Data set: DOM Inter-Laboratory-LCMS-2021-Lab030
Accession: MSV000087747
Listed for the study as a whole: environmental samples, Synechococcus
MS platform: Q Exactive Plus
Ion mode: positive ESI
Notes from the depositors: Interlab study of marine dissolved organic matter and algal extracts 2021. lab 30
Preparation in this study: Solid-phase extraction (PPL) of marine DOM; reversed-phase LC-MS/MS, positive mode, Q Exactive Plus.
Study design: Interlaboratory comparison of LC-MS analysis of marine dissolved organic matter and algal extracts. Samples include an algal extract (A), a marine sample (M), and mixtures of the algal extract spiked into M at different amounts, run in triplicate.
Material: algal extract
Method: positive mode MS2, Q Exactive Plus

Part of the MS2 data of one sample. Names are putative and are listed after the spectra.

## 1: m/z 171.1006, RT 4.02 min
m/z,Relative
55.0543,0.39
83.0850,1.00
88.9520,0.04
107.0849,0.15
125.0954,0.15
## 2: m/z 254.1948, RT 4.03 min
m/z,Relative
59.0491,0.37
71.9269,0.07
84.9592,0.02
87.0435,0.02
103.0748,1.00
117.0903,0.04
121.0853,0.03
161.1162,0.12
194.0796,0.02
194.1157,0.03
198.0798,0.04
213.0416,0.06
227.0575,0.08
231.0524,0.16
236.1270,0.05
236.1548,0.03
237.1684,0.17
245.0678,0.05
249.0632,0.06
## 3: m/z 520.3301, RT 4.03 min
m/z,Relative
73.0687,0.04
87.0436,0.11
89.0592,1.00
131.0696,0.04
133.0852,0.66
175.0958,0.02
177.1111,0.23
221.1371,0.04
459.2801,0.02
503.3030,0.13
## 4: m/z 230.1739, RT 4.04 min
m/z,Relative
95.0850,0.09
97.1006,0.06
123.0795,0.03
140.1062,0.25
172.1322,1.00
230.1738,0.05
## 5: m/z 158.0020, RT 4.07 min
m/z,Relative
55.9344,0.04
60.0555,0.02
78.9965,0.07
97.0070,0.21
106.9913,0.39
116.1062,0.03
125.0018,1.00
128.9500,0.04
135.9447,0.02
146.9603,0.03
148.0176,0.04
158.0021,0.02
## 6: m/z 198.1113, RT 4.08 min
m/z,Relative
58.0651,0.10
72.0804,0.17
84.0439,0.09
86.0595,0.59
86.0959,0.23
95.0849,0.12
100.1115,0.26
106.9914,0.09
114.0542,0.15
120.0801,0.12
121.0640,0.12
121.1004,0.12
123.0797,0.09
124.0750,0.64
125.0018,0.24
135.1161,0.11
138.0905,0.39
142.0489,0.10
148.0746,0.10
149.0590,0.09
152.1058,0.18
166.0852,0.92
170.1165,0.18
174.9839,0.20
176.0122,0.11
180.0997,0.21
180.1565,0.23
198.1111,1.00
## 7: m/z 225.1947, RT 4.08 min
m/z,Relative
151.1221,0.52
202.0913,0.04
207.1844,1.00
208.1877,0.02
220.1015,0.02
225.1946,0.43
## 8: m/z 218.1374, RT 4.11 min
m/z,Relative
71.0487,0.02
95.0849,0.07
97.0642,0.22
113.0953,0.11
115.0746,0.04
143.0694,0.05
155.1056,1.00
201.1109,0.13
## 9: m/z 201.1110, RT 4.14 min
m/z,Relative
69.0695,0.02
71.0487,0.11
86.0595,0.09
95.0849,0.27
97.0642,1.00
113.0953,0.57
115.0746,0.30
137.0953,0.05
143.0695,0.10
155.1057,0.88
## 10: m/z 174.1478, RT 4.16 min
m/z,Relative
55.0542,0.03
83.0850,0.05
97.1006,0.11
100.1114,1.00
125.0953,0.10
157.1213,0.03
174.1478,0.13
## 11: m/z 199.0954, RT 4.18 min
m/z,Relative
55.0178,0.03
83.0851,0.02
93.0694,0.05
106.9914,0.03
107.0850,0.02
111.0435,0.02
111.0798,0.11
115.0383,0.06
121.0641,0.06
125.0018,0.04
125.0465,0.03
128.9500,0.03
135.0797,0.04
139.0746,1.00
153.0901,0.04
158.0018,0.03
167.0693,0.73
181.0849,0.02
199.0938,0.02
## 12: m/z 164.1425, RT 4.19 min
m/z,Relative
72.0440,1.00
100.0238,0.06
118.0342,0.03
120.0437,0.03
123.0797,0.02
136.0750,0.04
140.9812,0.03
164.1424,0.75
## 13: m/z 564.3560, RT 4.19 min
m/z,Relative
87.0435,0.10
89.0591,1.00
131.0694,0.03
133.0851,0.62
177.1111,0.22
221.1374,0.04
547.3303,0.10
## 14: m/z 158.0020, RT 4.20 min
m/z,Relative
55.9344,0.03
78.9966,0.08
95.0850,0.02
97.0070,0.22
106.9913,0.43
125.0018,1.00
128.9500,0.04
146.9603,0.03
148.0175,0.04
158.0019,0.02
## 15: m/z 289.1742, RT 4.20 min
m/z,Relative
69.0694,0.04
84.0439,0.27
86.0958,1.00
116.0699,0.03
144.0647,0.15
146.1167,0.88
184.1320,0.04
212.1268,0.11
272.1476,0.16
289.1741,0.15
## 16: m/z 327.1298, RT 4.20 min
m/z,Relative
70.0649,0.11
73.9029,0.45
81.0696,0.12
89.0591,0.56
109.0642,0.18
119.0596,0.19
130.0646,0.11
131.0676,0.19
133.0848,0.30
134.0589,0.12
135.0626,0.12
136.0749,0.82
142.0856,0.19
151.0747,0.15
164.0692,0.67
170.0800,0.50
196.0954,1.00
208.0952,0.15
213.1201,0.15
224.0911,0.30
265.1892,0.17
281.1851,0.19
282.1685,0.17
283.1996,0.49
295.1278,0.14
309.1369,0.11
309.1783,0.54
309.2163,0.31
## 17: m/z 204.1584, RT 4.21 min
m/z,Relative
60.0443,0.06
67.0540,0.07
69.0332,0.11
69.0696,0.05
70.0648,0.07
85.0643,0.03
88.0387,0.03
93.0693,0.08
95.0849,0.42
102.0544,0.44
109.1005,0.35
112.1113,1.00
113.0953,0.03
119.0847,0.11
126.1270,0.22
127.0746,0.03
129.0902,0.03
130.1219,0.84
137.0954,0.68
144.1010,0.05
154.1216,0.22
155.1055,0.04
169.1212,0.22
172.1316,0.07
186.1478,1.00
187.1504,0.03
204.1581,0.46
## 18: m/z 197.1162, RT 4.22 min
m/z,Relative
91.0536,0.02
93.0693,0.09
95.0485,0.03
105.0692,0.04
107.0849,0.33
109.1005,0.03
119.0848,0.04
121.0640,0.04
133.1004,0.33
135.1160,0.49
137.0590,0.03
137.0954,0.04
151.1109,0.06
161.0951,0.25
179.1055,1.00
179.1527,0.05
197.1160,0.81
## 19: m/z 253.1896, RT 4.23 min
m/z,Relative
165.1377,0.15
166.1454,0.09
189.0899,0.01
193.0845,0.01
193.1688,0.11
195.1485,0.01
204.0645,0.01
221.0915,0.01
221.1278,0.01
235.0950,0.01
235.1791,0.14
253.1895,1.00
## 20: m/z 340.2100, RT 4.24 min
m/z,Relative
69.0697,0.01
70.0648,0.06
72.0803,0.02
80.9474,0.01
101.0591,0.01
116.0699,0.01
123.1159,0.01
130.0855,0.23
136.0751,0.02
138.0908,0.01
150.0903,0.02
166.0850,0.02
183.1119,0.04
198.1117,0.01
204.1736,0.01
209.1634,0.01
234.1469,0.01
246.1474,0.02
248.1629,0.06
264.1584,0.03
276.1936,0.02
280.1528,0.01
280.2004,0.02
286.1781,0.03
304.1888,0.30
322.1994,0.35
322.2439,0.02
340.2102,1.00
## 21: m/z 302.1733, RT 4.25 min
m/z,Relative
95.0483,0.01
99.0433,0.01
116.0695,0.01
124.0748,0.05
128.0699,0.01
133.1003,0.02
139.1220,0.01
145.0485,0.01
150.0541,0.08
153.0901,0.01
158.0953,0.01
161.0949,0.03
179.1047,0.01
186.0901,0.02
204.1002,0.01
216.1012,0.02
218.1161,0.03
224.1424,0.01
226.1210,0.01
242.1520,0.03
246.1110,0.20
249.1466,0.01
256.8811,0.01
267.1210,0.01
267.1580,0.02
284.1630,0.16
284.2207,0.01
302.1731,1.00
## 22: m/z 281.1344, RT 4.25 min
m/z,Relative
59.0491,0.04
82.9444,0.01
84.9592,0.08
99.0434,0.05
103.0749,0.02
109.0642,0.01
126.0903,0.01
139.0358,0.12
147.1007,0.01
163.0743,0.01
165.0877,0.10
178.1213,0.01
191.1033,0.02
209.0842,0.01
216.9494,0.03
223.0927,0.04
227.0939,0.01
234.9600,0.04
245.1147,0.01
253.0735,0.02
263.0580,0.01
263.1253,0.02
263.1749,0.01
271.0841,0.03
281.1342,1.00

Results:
1 (171.1006): The ion is C9H15O3+.
Fragment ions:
  m/z 125.0954 C8H13O+ (loss of CH2O2)
  m/z 107.0849 C8H11+ (loss of CH2O2 + H2O)
  m/z 83.0850 C6H11+ (loss of C3H4O3)
  m/z 55.0543 C4H7+
2 (254.1948): Likely formula C11H24O5 ([M+NH4]+, ion C11H28NO5+). Class: Organooxygen compounds.
Fragment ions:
  m/z 237.1684 C11H25O5+ (loss of NH3)
  m/z 161.1162 C8H17O3+ (loss of C3H11NO2)
  m/z 103.0748 C5H11O2+
  m/z 59.0491 C3H7O+
Possible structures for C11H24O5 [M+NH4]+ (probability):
  0.09 1-[1-[2-(2-methoxyethoxy)ethoxy]propan-2-yloxy]propan-2-ol, COCCOCCOCC(C)OCC(C)O
  0.06 COCCOCCCOCCOCCOC (in silico)
  0.03 COCCOCCOCC(C)OCCOC (in silico)
  0.82 other
3 (520.3301): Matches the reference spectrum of undecaethylene glycol. Formula C22H46O12, ion [M+NH4]+, structure C(COCCOCCOCCOCCOCCOCCOCCOCCOCCO)OCCO. Compound class: Organic oxygen compounds > Organooxygen compounds.
Fragment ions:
  m/z 503.3030 C22H47O12+ (loss of NH3)
  m/z 221.1371 C10H21O5+
  m/z 177.1111 C8H17O4+
  m/z 175.0958 C8H15O4+
  m/z 133.0852 C6H13O3+
  m/z 131.0696 C6H11O3+
  m/z 89.0592 C4H9O2+
  m/z 87.0436 C4H7O2+
4 (230.1739): Likely formula C12H23NO3 ([M+H]+, ion C12H24NO3+). Estimated probability 0.90.
Fragment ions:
  m/z 230.1738 C12H24NO3+ (precursor)
  m/z 172.1322 C9H18NO2+ (loss of C3H6O)
  m/z 140.1062 C8H14NO+ (loss of C4H10O2)
  m/z 97.1006 C7H13+
  m/z 95.0850 C7H11+
5 (158.0020): No confident match or formula.
6 (198.1113): The ion is C10H16NO3+.
Fragment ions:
  m/z 198.1111 C10H16NO3+ (precursor)
  m/z 170.1165 C9H16NO2+ (loss of CO)
  m/z 166.0852 C9H12NO2+ (loss of CH4O)
  m/z 152.1058 C9H14NO+ (loss of CH2O2)
  m/z 149.0590 C9H9O2+ (loss of CH7NO)
  m/z 148.0746 C9H10NO+ (loss of CH6O2)
  m/z 142.0489 C6H8NO3+ (loss of C4H8)
  m/z 138.0905 C8H12NO+ (loss of C2H4O2)
  m/z 124.0750 C7H10NO+ (loss of C3H6O2)
  m/z 123.0797 C8H11O+ (loss of C2H5NO2)
  m/z 121.1004 C9H13+ (loss of CH3NO3)
  m/z 121.0640 C8H9O+ (loss of C2H7NO2)
  m/z 120.0801 C8H10N+ (loss of C2H6O3)
  m/z 114.0542 C5H8NO2+ (loss of C5H8O)
  m/z 100.1115 C6H14N+ (loss of C4H2O3)
  m/z 95.0849 C7H11+
  m/z 86.0959 C5H12N+
  m/z 86.0595 C4H8NO+
  m/z 84.0439 C4H6NO+
  m/z 72.0804 C4H10N+
  m/z 58.0651 C3H8N+
7 (225.1947): Likely formula C13H24N2O ([M+H]+, ion C13H25N2O+).
Fragment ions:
  m/z 225.1946 C13H25N2O+ (precursor)
  m/z 207.1844 C13H23N2+ (loss of H2O)
  m/z 151.1221 C9H15N2+ (loss of C4H10O)
8 (218.1374): The ion is C10H20NO4+. Estimated probability 1.00.
Fragment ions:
  m/z 201.1109 C10H17O4+ (loss of NH3)
  m/z 155.1056 C9H15O2+ (loss of CH5NO2)
  m/z 143.0694 C7H11O3+ (loss of C3H9NO)
  m/z 115.0746 C6H11O2+
  m/z 113.0953 C7H13O+
  m/z 97.0642 C6H9O+
  m/z 95.0849 C7H11+
9 (201.1110): The ion is C10H17O4+. May be an in-source fragment. Estimated probability 0.99.
Fragment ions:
  m/z 155.1057 C9H15O2+ (loss of CH2O2)
  m/z 143.0695 C7H11O3+ (loss of C3H6O)
  m/z 137.0953 C9H13O+ (loss of CH2O2 + H2O)
  m/z 115.0746 C6H11O2+ (loss of C4H6O2)
  m/z 113.0953 C7H13O+ (loss of C3H4O3)
  m/z 97.0642 C6H9O+
  m/z 95.0849 C7H11+
  m/z 71.0487 C4H7O+
10 (174.1478): Likely formula C9H19NO2 ([M+H]+, ion C9H20NO2+). Estimated probability 0.98.
Fragment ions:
  m/z 174.1478 C9H20NO2+ (precursor)
  m/z 125.0953 C8H13O+ (loss of CH7NO)
  m/z 100.1114 C6H14N+ (loss of C3H6O2)
  m/z 97.1006 C7H13+ (loss of C2H7NO2)
  m/z 83.0850 C6H11+ (loss of C3H9NO2)
11 (199.0954): Likely formula C10H14O4 ([M+H]+, ion C10H15O4+). Estimated probability 0.86.
Fragment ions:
  m/z 199.0938 C10H15O4+ (precursor)
  m/z 167.0693 C9H11O3+ (loss of CH4O)
  m/z 139.0746 C8H11O2+ (loss of C2H4O2)
  m/z 135.0797 C9H11O+ (loss of CH2O2 + H2O)
  m/z 121.0641 C8H9O+ (loss of C2H6O3)
  m/z 115.0383 C5H7O3+ (loss of C5H8O)
  m/z 111.0798 C7H11O+ (loss of C3H4O3)
  m/z 93.0694 C7H9+
12 (164.1425): No annotation.
13 (564.3560): Putatively dodecaethylene glycol (C24H50O13, [M+NH4]+): C(COCCOCCOCCOCCOCCOCCO)OCCOCCOCCOCCOCCO. (Organic oxygen compounds > Organooxygen compounds).
Fragment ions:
  m/z 547.3303 C24H51O13+ (loss of NH3)
  m/z 221.1374 C10H21O5+
  m/z 177.1111 C8H17O4+
  m/z 133.0851 C6H13O3+
  m/z 131.0694 C6H11O3+
  m/z 89.0591 C4H9O2+
  m/z 87.0435 C4H7O2+
14 (158.0020): Unassigned.
15 (289.1742): Likely formula C13H24N2O5 ([M+H]+, ion C13H25N2O5+). Class: Carboxylic acids and derivatives.
Fragment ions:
  m/z 289.1741 C13H25N2O5+ (precursor)
  m/z 272.1476 C13H22NO5+ (loss of NH3)
  m/z 212.1268 C11H18NO3+ (loss of C2H7NO2)
  m/z 146.1167 C7H16NO2+
  m/z 144.0647 C6H10NO3+
  m/z 86.0958 C5H12N+
  m/z 84.0439 C4H6NO+
  m/z 69.0694 C5H9+
Possible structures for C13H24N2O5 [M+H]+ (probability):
  0.13 COC(=O)C(N)CCC(=O)NC(CC(C)C)C(=O)OC (in silico)
  0.87 other
16 (327.1298): The ion is C13H24KN2O5+. Class: Carboxylic acids and derivatives. This ion alone may not settle the call. Estimated probability 0.94.
Fragment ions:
  m/z 224.0911 C11H14NO4+
  m/z 208.0952 C11H14NO3+
  m/z 196.0954 C10H14NO3+
  m/z 170.0800 C8H12NO3+
  m/z 164.0692 C9H10NO2+
  m/z 151.0747 C9H11O2+
  m/z 142.0856 C7H12NO2+
  m/z 136.0749 C8H10NO+
  m/z 134.0589 C8H8NO+
  m/z 133.0848 C6H13O3+
  m/z 130.0646 C9H8N+
  m/z 119.0596 C7H7N2+
  m/z 109.0642 C7H9O+
  m/z 89.0591 C4H9O2+
  m/z 81.0696 C6H9+
  m/z 70.0649 C4H8N+
17 (204.1584): The ion is C10H22NO3+.
Fragment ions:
  m/z 204.1581 C10H22NO3+ (precursor)
  m/z 186.1478 C10H20NO2+ (loss of H2O)
  m/z 172.1316 C9H18NO2+ (loss of CH4O)
  m/z 169.1212 C10H17O2+ (loss of H2O + NH3)
  m/z 155.1055 C9H15O2+ (loss of CH7NO)
  m/z 154.1216 C9H16NO+ (loss of CH6O2)
  m/z 144.1010 C7H14NO2+ (loss of C3H8O)
  m/z 137.0954 C9H13O+ (loss of CH9NO2)
  m/z 130.1219 C7H16NO+ (loss of C3H6O2)
  m/z 126.1270 C8H16N+ (loss of C2H6O3)
  m/z 119.0847 C9H11+ (loss of CH11NO3)
  m/z 112.1113 C7H14N+ (loss of C3H8O3)
  m/z 109.1005 C8H13+ (loss of C2H9NO3)
  m/z 102.0544 C4H8NO2+
  m/z 95.0849 C7H11+
  m/z 93.0693 C7H9+
  m/z 70.0648 C4H8N+
  m/z 69.0696 C5H9+
  m/z 69.0332 C4H5O+
  m/z 67.0540 C5H7+
  m/z 60.0443 C2H6NO+
18 (197.1162): Putatively Loliolide (C11H16O3, [M+H]+): CC1(C)CC(O)CC2(C)OC(=O)C=C12. Belongs to Organoheterocyclic compounds / Benzofurans.
Fragment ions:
  m/z 197.1160 C11H17O3+ (precursor)
  m/z 179.1055 C11H15O2+ (loss of H2O)
  m/z 161.0951 C11H13O+ (loss of 2 H2O)
  m/z 151.1109 C10H15O+ (loss of CH2O2)
  m/z 137.0954 C9H13O+ (loss of C2H4O2)
  m/z 137.0590 C8H9O2+ (loss of C3H8O)
  m/z 135.1160 C10H15+ (loss of CH2O3)
  m/z 133.1004 C10H13+ (loss of CH2O2 + H2O)
  m/z 121.0640 C8H9O+ (loss of C3H8O2)
  m/z 119.0848 C9H11+ (loss of C2H6O3)
  m/z 109.1005 C8H13+ (loss of C3H4O3)
  m/z 107.0849 C8H11+ (loss of C3H6O3)
  m/z 105.0692 C8H9+ (loss of C3H8O3)
  m/z 95.0485 C6H7O+
  m/z 93.0693 C7H9+
  m/z 91.0536 C7H7+
19 (253.1896): Best ion formula, uncertain: C14H25N2O2+.
Fragment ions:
  m/z 253.1895 C14H25N2O2+ (precursor)
  m/z 235.1791 C14H23N2O+ (loss of H2O)
  m/z 195.1485 C11H19N2O+ (loss of C3H6O)
  m/z 193.1688 C12H21N2+ (loss of C2H4O2)
  m/z 165.1377 C10H17N2+ (loss of C4H8O2)
20 (340.2100): Likely formula C18H29NO5 ([M+H]+, ion C18H30NO5+).
Fragment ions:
  m/z 340.2102 C18H30NO5+ (precursor)
  m/z 322.1994 C18H28NO4+ (loss of H2O)
  m/z 304.1888 C18H26NO3+ (loss of 2 H2O)
  m/z 286.1781 C18H24NO2+ (loss of 3 H2O)
  m/z 276.1936 C17H26NO2+ (loss of CH2O2 + H2O)
  m/z 264.1584 C15H22NO3+ (loss of C3H8O2)
  m/z 248.1629 C15H22NO2+ (loss of C3H8O3)
  m/z 246.1474 C15H20NO2+ (loss of C3H10O3)
  m/z 204.1736 C14H22N+
  m/z 166.0850 C9H12NO2+
  m/z 150.0903 C9H12NO+
  m/z 136.0751 C8H10NO+
  m/z 130.0855 C6H12NO2+
  m/z 116.0699 C5H10NO2+
  m/z 72.0803 C4H10N+
  m/z 70.0648 C4H8N+
21 (302.1733): Likely formula C18H23NO3 ([M+H]+, ion C18H24NO3+). Estimated probability 0.95.
Fragment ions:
  m/z 302.1731 C18H24NO3+ (precursor)
  m/z 284.1630 C18H22NO2+ (loss of H2O)
  m/z 249.1466 C15H21O3+ (loss of C3H3N)
  m/z 246.1110 C14H16NO3+ (loss of C4H8)
  m/z 242.1520 C16H20NO+ (loss of C2H4O2)
  m/z 226.1210 C15H16NO+ (loss of C3H8O2)
  m/z 224.1424 C16H18N+ (loss of C2H6O3)
  m/z 218.1161 C13H16NO2+ (loss of C5H8O)
  m/z 216.1012 C13H14NO2+ (loss of C5H10O)
  m/z 204.1002 C12H14NO2+ (loss of C6H10O)
  m/z 186.0901 C12H12NO+
  m/z 161.0949 C11H13O+
  m/z 158.0953 C11H12N+
  m/z 153.0901 C9H13O2+
  m/z 150.0541 C8H8NO2+
  m/z 133.1003 C10H13+
  m/z 128.0699 C6H10NO2+
  m/z 124.0748 C7H10NO+
  m/z 116.0695 C5H10NO2+
  m/z 99.0433 C5H7O2+
  m/z 95.0483 C6H7O+
22 (281.1344): Likely formula C13H22O5 ([M+Na]+, ion C13H22NaO5+). This ion alone may not settle the call.
Fragment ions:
  m/z 281.1342 C13H22NaO5+ (precursor)
  m/z 223.0927 C10H16NaO4+ (loss of C3H6O)
  m/z 191.1033 C10H16NaO2+ (loss of C3H6O3)
  m/z 165.0877 C8H14NaO2+
  m/z 163.0743 C10H11O2+
  m/z 147.1007 C7H15O3+
  m/z 139.0358 C5H8NaO3+
  m/z 109.0642 C7H9O+
  m/z 103.0749 C5H11O2+
  m/z 99.0434 C5H7O2+
  m/z 59.0491 C3H7O+
